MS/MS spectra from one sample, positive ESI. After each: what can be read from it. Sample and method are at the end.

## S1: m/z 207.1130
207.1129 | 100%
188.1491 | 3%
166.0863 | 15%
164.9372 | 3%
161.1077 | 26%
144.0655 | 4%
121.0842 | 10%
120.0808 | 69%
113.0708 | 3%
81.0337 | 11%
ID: Ion C11H15N2O2+, likely [M+H]+ of C11H14N2O2; structure open. Likely class: Carboxylic acids and derivatives. Retention 5.1 min.
Structure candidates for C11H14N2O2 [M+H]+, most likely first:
- CC(=N)NC(Cc1ccccc1)C(=O)O (in silico), p=20%
- something else, p=80%
Peak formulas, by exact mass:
- m/z 81.0337 C5H5O+ loss of C6H10N2O
- m/z 120.0808 C8H10N+ loss of C3H5NO2
- m/z 161.1077 C10H13N2+ loss of CH2O2
- m/z 166.0863 C9H12NO2+ loss of C2H3N
- m/z 207.1129 C11H15N2O2+ precursor

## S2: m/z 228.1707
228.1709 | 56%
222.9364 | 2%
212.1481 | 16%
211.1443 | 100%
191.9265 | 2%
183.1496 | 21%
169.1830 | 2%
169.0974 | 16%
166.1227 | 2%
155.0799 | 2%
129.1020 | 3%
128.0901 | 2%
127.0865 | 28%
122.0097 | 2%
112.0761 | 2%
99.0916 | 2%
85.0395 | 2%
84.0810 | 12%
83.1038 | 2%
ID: Ion C11H22N3O2+, likely [M+H]+ of C11H21N3O2; structure open. Retention 4.6 min.
Structure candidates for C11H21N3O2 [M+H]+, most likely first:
- 3-(4-aminobutyl)-6-propan-2-ylpiperazine-2,5-dione, CC(C)C1NC(=O)C(CCCCN)NC1=O (in silico), p=18%
- something else, p=82%
Peak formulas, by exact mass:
- m/z 84.0810 C5H10N+ loss of C6H12N2O2
- m/z 127.0865 C6H11N2O+ loss of C5H11NO
- m/z 169.0974 C8H13N2O2+ loss of C3H9N
- m/z 183.1496 C10H19N2O+ loss of CH3NO
- m/z 211.1443 C11H19N2O2+ loss of NH3
- m/z 228.1709 C11H22N3O2+ precursor

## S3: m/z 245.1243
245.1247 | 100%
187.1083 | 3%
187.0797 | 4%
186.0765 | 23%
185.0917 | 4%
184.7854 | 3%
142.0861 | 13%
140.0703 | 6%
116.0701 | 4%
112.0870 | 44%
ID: Ion C9H17N4O4+, likely [M+H]+ of C9H16N4O4; structure open. Likely class: Carboxylic acids and derivatives. Retention 4.9 min.
Structure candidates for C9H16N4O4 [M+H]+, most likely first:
- CC(=O)C(=O)NC(CCCNC(=N)N)C(=O)O (in silico), p=5%
- CC(=O)C(=O)OC(=O)C(N)CCCN=C(N)N, p=5%
- N=C(N)NCCC(O)C(C(=O)O)N1CCC1=O, p=4%
- something else, p=86%
Peak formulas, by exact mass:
- m/z 112.0870 C5H10N3+ loss of C4H7NO4
- m/z 116.0701 C5H10NO2+ loss of C4H7N3O2
- m/z 140.0703 C7H10NO2+ loss of C2H7N3O2
- m/z 142.0861 C7H12NO2+ loss of C2H5N3O2
- m/z 185.0917 C8H13N2O3+ loss of CH4N2O
- m/z 186.0765 C8H12NO4+ loss of CH5N3
- m/z 187.1083 C8H15N2O3+ loss of CH2N2O
- m/z 245.1247 C9H17N4O4+ precursor

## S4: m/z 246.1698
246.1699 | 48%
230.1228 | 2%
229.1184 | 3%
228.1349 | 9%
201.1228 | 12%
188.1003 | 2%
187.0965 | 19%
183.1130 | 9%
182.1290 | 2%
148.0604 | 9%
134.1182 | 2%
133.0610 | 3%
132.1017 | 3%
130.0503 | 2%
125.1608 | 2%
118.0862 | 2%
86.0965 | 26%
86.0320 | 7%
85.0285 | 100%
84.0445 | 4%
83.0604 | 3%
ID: Composition C12H24NO4+; not identified further. Likely class: Fatty Acyls. Retention 5.3 min.
Peak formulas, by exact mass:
- m/z 85.0285 C4H5O2+ loss of C8H19NO2
- m/z 86.0965 C5H12N+ loss of C7H12O4
- m/z 148.0604 C5H10NO4+ loss of C7H14
- m/z 187.0965 C9H15O4+ loss of C3H9N
- m/z 246.1699 C12H24NO4+ precursor

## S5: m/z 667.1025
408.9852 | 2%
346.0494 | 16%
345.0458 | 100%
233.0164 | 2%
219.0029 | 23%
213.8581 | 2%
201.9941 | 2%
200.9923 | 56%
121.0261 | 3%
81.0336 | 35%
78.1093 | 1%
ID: Composition C20H30N4NaO16P2+; not identified further. Likely class: Pyrimidine nucleotides. Retention 4.9 min.
Peak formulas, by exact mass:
- m/z 81.0336 C5H5O+
- m/z 200.9923 C5H7NaO5P+

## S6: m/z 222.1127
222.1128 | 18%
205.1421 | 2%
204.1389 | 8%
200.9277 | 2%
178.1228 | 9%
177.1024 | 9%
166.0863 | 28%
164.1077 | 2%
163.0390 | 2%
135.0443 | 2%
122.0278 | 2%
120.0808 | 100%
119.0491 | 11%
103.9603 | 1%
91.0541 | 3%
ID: [M+H]+ of C12H15NO3; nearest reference CCC(=O)NC(Cc1ccccc1)C(=O)O, or a close isomer. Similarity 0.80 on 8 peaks. Retention 4.9 min.
Peak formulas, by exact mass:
- m/z 91.0541 C7H7+ loss of C5H9NO3
- m/z 119.0491 C8H7O+ loss of C4H9NO2
- m/z 120.0808 C8H10N+ loss of C4H6O3
- m/z 135.0443 C8H7O2+ loss of C4H9NO
- m/z 163.0390 C9H7O3+ loss of C3H9N
- m/z 166.0863 C9H12NO2+ loss of C3H4O
- m/z 178.1228 C11H16NO+ loss of CO2
- m/z 222.1128 C12H16NO3+ precursor

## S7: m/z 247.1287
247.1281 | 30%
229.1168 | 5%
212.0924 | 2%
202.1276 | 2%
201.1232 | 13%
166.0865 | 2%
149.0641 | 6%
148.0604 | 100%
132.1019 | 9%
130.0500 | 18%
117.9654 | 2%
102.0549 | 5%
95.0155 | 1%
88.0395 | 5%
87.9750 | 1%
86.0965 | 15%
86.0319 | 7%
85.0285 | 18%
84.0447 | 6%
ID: Ion C10H19N2O5+, likely [M+H]+ of C10H18N2O5; structure open. Likely class: Carboxylic acids and derivatives. Retention 5.3 min.
Peak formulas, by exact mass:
- m/z 84.0447 C4H6NO+ loss of C6H13NO4
- m/z 85.0285 C4H5O2+ loss of C6H14N2O3
- m/z 86.0965 C5H12N+ loss of C5H7NO5
- m/z 88.0395 C3H6NO2+ loss of C7H13NO3
- m/z 102.0549 C4H8NO2+ loss of C6H11NO3
- m/z 130.0500 C5H8NO3+ loss of C5H11NO2
- m/z 132.1019 C6H14NO2+ loss of C4H5NO3
- m/z 148.0604 C5H10NO4+ loss of C5H9NO
- m/z 201.1232 C9H17N2O3+ loss of CH2O2
- m/z 247.1281 C10H19N2O5+ precursor

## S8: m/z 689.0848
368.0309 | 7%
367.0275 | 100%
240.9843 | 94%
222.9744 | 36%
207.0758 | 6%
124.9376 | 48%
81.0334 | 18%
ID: Formula only (level 4): ion C15H35N2O22P2S+; adduct uncertain. Retention 5.0 min.
Peak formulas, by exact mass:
- m/z 81.0334 C5H5O+
- m/z 207.0758 C10H11N2O3+
- m/z 240.9843 C6H11O4P2S+

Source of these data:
Source: Homo sapiens
Mass spectrometer: Q Exactive
Study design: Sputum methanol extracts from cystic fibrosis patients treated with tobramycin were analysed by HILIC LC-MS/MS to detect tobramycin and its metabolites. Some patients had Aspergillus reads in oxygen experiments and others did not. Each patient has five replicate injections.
Run details: method: HILIC positive DDA Q Exactive; aspergillus reads: present; material: sputum; treatment: tobramycin; extract: methanol, then water/methanol 4:1; clinical group: cystic fibrosis
Data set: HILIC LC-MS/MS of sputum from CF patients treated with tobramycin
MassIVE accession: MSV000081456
